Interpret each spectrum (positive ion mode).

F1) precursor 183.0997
**TALL** 123.079 [C8H11O+ (loss of C2H4O2)]
**MEDIUM** 183.099 [C10H15O3+ (precursor)]; 151.074 [C9H11O2+ (loss of CH4O)]
**SHORT** 165.089 [C10H13O2+ (loss of H2O)]; 141.089; 133.063; 123.043
-> Ion formula C10H15O3+; adduct and structure open. Confidence 1.00. Observed at 282 s.

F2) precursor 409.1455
**TALL** 409.143 [C20H25O9+ (precursor)]
**MEDIUM** 391.172; 391.135 [C20H23O8+ (loss of H2O)]; 377.121; 373.160; 363.138 [C19H23O7+ (loss of CH2O2)]; 359.143; 359.107 [C19H19O7+ (loss of CH6O2)]; 349.121; 345.164; 345.126; 331.148; 331.113 [C18H19O6+ (loss of C2H6O3)]; 317.132; 313.139 [C19H21O4+ (loss of CH4O5)]; 313.104 [C18H17O5+ (loss of C2H8O4)]; 303.118 [C17H19O5+ (loss of C3H6O4)]; 299.123; 299.087 [C17H15O5+ (loss of C3H10O4)]; 289.102; 285.145 [C18H21O3+ (loss of C2H4O6)]; 285.108 [C17H17O4+ (loss of C3H8O5)]; 271.129 [C17H19O3+ (loss of C3H6O6)]; 271.093 [C16H15O4+ (loss of C4H10O5)]; 257.114 [C16H17O3+ (loss of C4H8O6)]; 243.098 [C15H15O3+ (loss of C5H10O6)]; 229.119 [C15H17O2+ (loss of C5H8O7)]
**SHORT** 317.096
-> Ion formula C20H25O9+; adduct and structure open. Confidence 1.00. Observed at 283 s.

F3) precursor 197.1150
**TALL** 197.115 [C11H17O3+ (precursor)]; 179.104 [C11H15O2+ (loss of H2O)]; 165.089 [C10H13O2+ (loss of CH4O)]; 137.094 [C9H13O+ (loss of C2H4O2)]; 133.100 [C10H13+ (loss of CH2O2 + H2O)]; 123.079 [C8H11O+ (loss of C3H6O2)]; 121.063 [C8H9O+ (loss of C3H8O2)]
**MEDIUM** 161.094 [C11H13O+ (loss of 2 H2O)]; 151.110 [C10H15O+ (loss of CH2O2)]; 137.058 [C8H9O2+ (loss of C3H8O)]; 135.115 [C10H15+ (loss of CH2O3)]
**SHORT** 179.069; 169.099; 169.047; 165.053; 155.105 [C9H15O2+ (loss of C2H2O)]; 155.068; 153.089; 151.073 [C9H11O2+ (loss of C2H6O)]; 147.079 [C10H11O+ (loss of CH6O2)]; 141.053; 139.074; 135.079; 133.063; 131.084; 123.115 [C9H15+ (loss of C2H2O3)]; 123.043 [C7H7O2+ (loss of C4H10O)]; 121.100
-> Ion formula C11H17O3+; adduct and structure open. Confidence 1.00. Observed at 284 s.

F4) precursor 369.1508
**TALL** 369.148 [C18H25O8+ (precursor)]; 351.138 [C18H23O7+ (loss of H2O)]; 337.121; 319.113 [C17H19O6+ (loss of CH6O2)]; 291.119 [C16H19O5+ (loss of C2H6O3)]; 277.103 [C15H17O5+ (loss of C3H8O3)]; 273.109 [C16H17O4+ (loss of C2H8O4)]; 259.093 [C15H15O4+ (loss of C3H10O4)]; 245.114 [C15H17O3+ (loss of C3H8O5)]; 231.099 [C14H15O3+ (loss of C4H10O5)]; 217.083 [C13H13O3+ (loss of C5H12O5)]
**MEDIUM** 333.129 [C18H21O6+ (loss of 2 H2O)]; 323.144; 309.128; 305.134; 301.104 [C17H17O5+ (loss of CH8O3)]; 291.083 [C15H15O6+ (loss of C3H10O2)]; 263.124 [C15H19O4+ (loss of C3H6O4)]; 263.088 [C14H15O5+ (loss of C4H10O3)]; 259.129 [C16H19O3+ (loss of C2H6O5)]; 249.109 [C14H17O4+ (loss of C4H8O4)]; 227.104 [C15H15O2+ (loss of C3H10O6)]; 217.120 [C14H17O2+ (loss of C4H8O6)]; 213.088; 203.104 [C13H15O2+ (loss of C5H10O6)]; 189.089 [C12H13O2+ (loss of C6H12O6)]; 185.094 [C13H13O+ (loss of C5H12O7)]; 175.073 [C11H11O2+ (loss of C7H14O6)]
-> Ion C18H25O8+, likely [M+H]+ of C18H24O8; structure open. Confidence 0.92. Observed at 284 s.

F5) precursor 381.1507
**TALL** 381.149 [C19H25O8+ (precursor)]
**MEDIUM** 363.174; 363.138; 349.125 [C18H21O7+ (loss of CH4O)]; 345.129 [C19H21O6+ (loss of 2 H2O)]; 335.144 [C18H23O6+ (loss of CH2O2)]; 331.113 [C18H19O6+ (loss of CH6O2)]; 321.127; 317.133 [C18H21O5+ (loss of CH2O2 + H2O)]; 303.119 [C17H19O5+ (loss of C2H6O3)]; 289.139; 289.102; 285.145 [C18H21O3+ (loss of CH4O5)]; 285.109 [C17H17O4+ (loss of C2H8O4)]; 275.124 [C16H19O4+ (loss of C3H6O4)]; 275.088 [C15H15O5+ (loss of C4H10O3)]; 271.129 [C17H19O3+ (loss of C2H6O5)]; 271.093 [C16H15O4+ (loss of C3H10O4)]; 261.108 [C15H17O4+ (loss of C4H8O4)]; 257.114 [C16H17O3+ (loss of C3H8O5)]; 243.099 [C15H15O3+ (loss of C4H10O5)]; 239.104 [C16H15O2+ (loss of C3H10O6)]; 229.120 [C15H17O2+ (loss of C4H8O6)]; 229.083 [C14H13O3+ (loss of C5H12O5)]; 225.088; 215.104 [C14H15O2+ (loss of C5H10O6)]; 201.089 [C13H13O2+ (loss of C6H12O6)]; 173.094 [C12H13O+]
-> Ion C19H25O8+, likely [M+H]+ of C19H24O8; structure open. Confidence 0.96. Observed at 289 s.

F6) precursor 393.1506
**TALL** 393.149 [C20H25O8+ (precursor)]
**MEDIUM** 375.177; 375.140 [C20H23O7+ (loss of H2O)]; 361.126; 347.144 [C19H23O6+ (loss of CH2O2)]; 343.113 [C19H19O6+ (loss of CH6O2)]; 333.127; 329.133; 315.119 [C18H19O5+ (loss of C2H6O3)]; 301.139 [C18H21O4+ (loss of C2H4O4)]; 301.101; 297.109 [C18H17O4+ (loss of C2H8O4)]; 287.124 [C17H19O4+ (loss of C3H6O4)]; 283.093 [C17H15O4+ (loss of C3H10O4)]; 273.108 [C16H17O4+ (loss of C4H8O4)]; 269.114 [C17H17O3+ (loss of C3H8O5)]; 255.098 [C16H15O3+ (loss of C4H10O5)]; 241.119 [C16H17O2+ (loss of C4H8O6)]; 227.104 [C15H15O2+ (loss of C5H10O6)]
**SHORT** 315.154; 297.145 [C19H21O3+ (loss of CH4O5)]; 283.129 [C18H19O3+ (loss of C2H6O5)]; 269.151 [C18H21O2+ (loss of C2H4O6)]; 259.093 [C15H15O4+ (loss of C5H10O4)]; 245.114 [C15H17O3+ (loss of C5H8O5)]; 241.083 [C15H13O3+ (loss of C5H12O5)]; 215.104 [C14H15O2+ (loss of C6H10O6)]; 213.088 [C14H13O2+ (loss of C6H12O6)]
-> Ion formula C20H25O8+; adduct and structure open. Confidence 0.99. Observed at 297 s.

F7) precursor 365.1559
**TALL** 365.155 [C19H25O7+ (precursor)]; 347.144 [C19H23O6+ (loss of H2O)]; 287.124 [C17H19O4+ (loss of C2H6O3)]
**MEDIUM** 333.130 [C18H21O6+ (loss of CH4O)]; 329.134 [C19H21O5+ (loss of 2 H2O)]; 319.150 [C18H23O5+ (loss of CH2O2)]; 315.118 [C18H19O5+ (loss of CH6O2)]; 305.132; 301.139 [C18H21O4+ (loss of CH2O2 + H2O)]; 291.118; 287.087 [C16H15O5+ (loss of C3H10O2)]; 273.108 [C16H17O4+ (loss of C3H8O3)]; 269.114 [C17H17O3+ (loss of C2H8O4)]; 259.130 [C16H19O3+ (loss of C3H6O4)]; 259.093 [C15H15O4+ (loss of C4H10O3)]; 255.098 [C16H15O3+ (loss of C3H10O4)]; 245.114 [C15H17O3+ (loss of C4H8O4)]; 245.078 [C14H13O4+ (loss of C5H12O3)]; 241.119 [C16H17O2+ (loss of C3H8O5)]; 231.099 [C14H15O3+ (loss of C5H10O4)]; 227.104 [C15H15O2+ (loss of C4H10O5)]; 217.120 [C14H17O2+ (loss of C5H8O5)]; 217.083 [C13H13O3+ (loss of C6H12O4)]; 215.104 [C14H15O2+ (loss of C5H10O5)]; 213.125 [C15H17O+ (loss of C4H8O6)]; 213.088 [C14H13O2+ (loss of C5H12O5)]; 203.104 [C13H15O2+ (loss of C6H10O5)]; 199.109 [C14H15O+ (loss of C5H10O6)]
-> Ion formula C19H25O7+; adduct and structure open. Confidence 1.00. Observed at 302 s.

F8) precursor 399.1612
**TALL** 399.158 [C19H27O9+ (precursor)]; 381.148; 367.134 [C18H23O8+ (loss of CH4O)]; 363.139 [C19H23O7+ (loss of 2 H2O)]; 349.124 [C18H21O7+ (loss of CH6O2)]; 335.108 [C17H19O7+ (loss of C2H8O2)]; 331.114 [C18H19O6+ (loss of CH8O3)]; 321.129 [C17H21O6+ (loss of C2H6O3)]; 321.094 [C16H17O7+ (loss of C3H10O2)]; 317.098 [C17H17O6+ (loss of C2H10O3)]; 307.114 [C16H19O6+ (loss of C3H8O3)]; 303.119 [C17H19O5+ (loss of C2H8O4)]; 289.104 [C16H17O5+ (loss of C3H10O4)]; 279.119 [C15H19O5+ (loss of C4H8O4)]; 275.124 [C16H19O4+ (loss of C3H8O5)]; 275.088; 271.094 [C16H15O4+ (loss of C3H12O5)]; 261.109 [C15H17O4+ (loss of C4H10O5)]; 257.114 [C16H17O3+ (loss of C3H10O6)]; 247.093 [C14H15O4+ (loss of C5H12O5)]; 243.099; 233.115 [C14H17O3+ (loss of C5H10O6)]; 229.083; 219.099 [C13H15O3+ (loss of C6H12O6)]; 215.104 [C14H15O2+ (loss of C5H12O7)]; 201.089 [C13H13O2+ (loss of C6H14O7)]
**MEDIUM** 339.138; 261.073
-> Ion C19H27O9+, likely [M+H]+ of C19H26O9; structure open. Confidence 0.99. Observed at 303 s.

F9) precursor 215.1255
**TALL** 155.105 [C9H15O2+ (loss of C2H4O2)]; 129.089 [C7H13O2+ (loss of C4H6O2)]
**MEDIUM** 215.125 [C11H19O4+ (precursor)]; 165.089 [C10H13O2+ (loss of CH6O2)]; 151.110 [C10H15O+ (loss of CH2O2 + H2O)]; 133.100 [C10H13+ (loss of CH6O4)]; 123.079 [C8H11O+ (loss of C3H8O3)]
**SHORT** 197.115 [C11H17O3+ (loss of H2O)]; 183.099 [C10H15O3+ (loss of CH4O)]; 179.105 [C11H15O2+ (loss of 2 H2O)]; 169.120; 169.084; 161.094 [C11H13O+ (loss of 3 H2O)]; 157.084 [C8H13O3+ (loss of C3H6O)]; 155.068; 151.074 [C9H11O2+ (loss of C2H8O2)]; 147.079; 143.084; 141.089 [C8H13O2+ (loss of C3H6O2)]; 137.094 [C9H13O+ (loss of C2H6O3)]; 131.084; 128.060; 127.074; 123.115
-> Ion formula C11H19O4+; adduct and structure open. Confidence 0.99. Observed at 304 s.

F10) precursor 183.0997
**TALL** 183.099 [C10H15O3+ (precursor)]; 151.073 [C9H11O2+ (loss of CH4O)]; 141.089 [C8H13O2+ (loss of C2H2O)]; 123.079 [C8H11O+ (loss of C2H4O2)]
**MEDIUM** 165.089 [C10H13O2+ (loss of H2O)]; 155.105 [C9H15O2+ (loss of CO)]; 137.094 [C9H13O+ (loss of CH2O2)]
**SHORT** 169.084; 165.125; 155.084; 154.988; 151.037; 147.115; 147.079; 141.982; 141.053; 133.063 [C9H9O+ (loss of CH6O2)]; 125.058; 123.043; 121.100
-> Ion formula C10H15O3+; adduct and structure open. Confidence 1.00. Observed at 305 s.

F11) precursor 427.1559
**TALL** 427.153 [C20H27O10+ (precursor)]; 409.145 [C20H25O9+ (loss of H2O)]; 395.126; 377.119 [C19H21O8+ (loss of CH6O2)]; 349.124 [C18H21O7+ (loss of C2H6O3)]; 331.114 [C18H19O6+ (loss of C2H8O4)]; 317.098 [C17H17O6+ (loss of C3H10O4)]; 303.119 [C17H19O5+ (loss of C3H8O5)]; 289.104 [C16H17O5+ (loss of C4H10O5)]; 271.093
**MEDIUM** 367.133; 363.139 [C19H23O7+ (loss of CH2O2 + H2O)]; 363.102 [C18H19O8+ (loss of C2H8O2)]; 359.108 [C19H19O7+ (loss of CH8O3)]; 349.160 [C19H25O6+ (loss of CH2O4)]; 335.108 [C17H19O7+ (loss of C3H8O3)]; 331.150 [C19H23O5+ (loss of CH4O5)]; 317.134 [C18H21O5+ (loss of C2H6O5)]; 307.113 [C16H19O6+ (loss of C4H8O4)]; 299.124 [C18H19O4+ (loss of C2H8O6)]; 299.088 [C17H15O5+ (loss of C3H12O5)]; 285.109 [C17H17O4+ (loss of C3H10O6)]; 275.088 [C15H15O5+ (loss of C5H12O5)]; 271.129 [C17H19O3+ (loss of C3H8O7)]; 261.109 [C15H17O4+ (loss of C5H10O6)]; 247.093 [C14H15O4+ (loss of C6H12O6)]; 243.099 [C15H15O3+ (loss of C5H12O7)]; 229.083 [C14H13O3+ (loss of C6H14O7)]
-> Ion C20H27O10+, likely [M+H]+ of C20H26O10; structure open. Confidence 0.97. Observed at 305 s.

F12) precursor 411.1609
**TALL** 411.159 [C20H27O9+ (precursor)]; 379.133; 361.123 [C19H21O7+ (loss of CH6O2)]; 333.129 [C18H21O6+ (loss of C2H6O3)]
**MEDIUM** 393.150 [C20H25O8+ (loss of H2O)]; 375.139 [C20H23O7+ (loss of 2 H2O)]; 365.154 [C19H25O7+ (loss of CH2O2)]; 351.138; 347.144 [C19H23O6+ (loss of CH2O2 + H2O)]; 347.107 [C18H19O7+ (loss of C2H8O2)]; 343.114 [C19H19O6+ (loss of CH8O3)]; 333.094 [C17H17O7+ (loss of C3H10O2)]; 319.112; 315.119 [C18H19O5+ (loss of C2H8O4)]; 305.134 [C17H21O5+ (loss of C3H6O4)]; 301.140 [C18H21O4+ (loss of C2H6O5)]; 301.103 [C17H17O5+ (loss of C3H10O4)]; 291.119 [C16H19O5+ (loss of C4H8O4)]; 287.124 [C17H19O4+ (loss of C3H8O5)]; 287.088; 283.093 [C17H15O4+ (loss of C3H12O5)]; 273.109 [C16H17O4+ (loss of C4H10O5)]; 259.093 [C15H15O4+ (loss of C5H12O5)]; 255.099; 245.114 [C15H17O3+ (loss of C5H10O6)]; 231.099 [C14H15O3+ (loss of C6H12O6)]; 227.104 [C15H15O2+ (loss of C5H12O7)]; 213.088 [C14H13O2+ (loss of C6H14O7)]
-> Ion C20H27O9+, likely [M+H]+ of C20H26O9; structure open. Confidence 0.92. Observed at 306 s.

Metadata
Mass spectrometer: Orbitrap Fusion
Preparation in this study: Positive mode LC-MS/MS on an Orbitrap Fusion; MS2 acquisition.
Study design: Interlaboratory comparison of LC-MS profiling of marine dissolved organic matter and algal extracts. Samples include algal extract alone, a marine DOM matrix, and mixtures of algal extract with the matrix at different proportions.
Sample: method: positive mode, MS2, Orbitrap Fusion
Study: DOM Interlab-LCMS 2021 - lab20
Tags: Marine DOM, algal extracts, interlab study
